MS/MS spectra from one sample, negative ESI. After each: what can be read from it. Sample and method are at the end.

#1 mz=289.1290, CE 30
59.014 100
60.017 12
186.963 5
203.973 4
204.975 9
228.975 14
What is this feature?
Ion formula C13H21O7-; adduct and structure open. This ion alone may not settle the call. Confidence 0.96. Observed at 21.1 min.

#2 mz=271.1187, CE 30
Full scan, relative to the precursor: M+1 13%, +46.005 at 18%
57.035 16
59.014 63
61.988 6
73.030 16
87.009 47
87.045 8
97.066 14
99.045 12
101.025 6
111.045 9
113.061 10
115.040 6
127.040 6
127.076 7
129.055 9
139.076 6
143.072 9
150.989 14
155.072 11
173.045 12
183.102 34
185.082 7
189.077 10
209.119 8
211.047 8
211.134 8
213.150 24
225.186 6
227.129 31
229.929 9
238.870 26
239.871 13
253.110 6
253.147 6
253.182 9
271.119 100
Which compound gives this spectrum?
Ion formula C13H19O6-; adduct and structure open. Confidence 0.99. Observed at 21.1 min.

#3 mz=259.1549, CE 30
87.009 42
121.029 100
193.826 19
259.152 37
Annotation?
Fragments: 121.029 C7H5O2-, 87.009 C3H3O3-. Ion formula C13H23O5-; adduct and structure open. Confidence 0.94. Observed at 21.2 min.

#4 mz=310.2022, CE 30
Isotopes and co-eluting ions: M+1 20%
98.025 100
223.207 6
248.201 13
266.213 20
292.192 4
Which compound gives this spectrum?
Ion C17H28NO4-, likely [M-H]- of C17H29NO4; structure open. Confidence 0.86. Observed at 21.2 min.

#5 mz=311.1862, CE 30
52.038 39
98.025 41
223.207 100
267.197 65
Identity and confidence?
Ion formula C17H27O5-; adduct and structure open. Confidence 0.93. Observed at 21.2 min.

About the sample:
Organism or sample type: Caenorhabditis elegans
Mass spectrometer: Thermo Orbitrap ID-X Tribrid
This injection: method: negative mode lipidomics, C18; medium: NGM plates with OP50, 51 mM NaCl; genotype: osm-8(dr170) ptr-23(dr180) double mutant; time: day 1 adult; material: whole worms (day 1 adults); chromatography: Reversed phase; Thermo Accucore Vanquish C18+ UHPLC (100 x 2.1mm, 1.5um)
Data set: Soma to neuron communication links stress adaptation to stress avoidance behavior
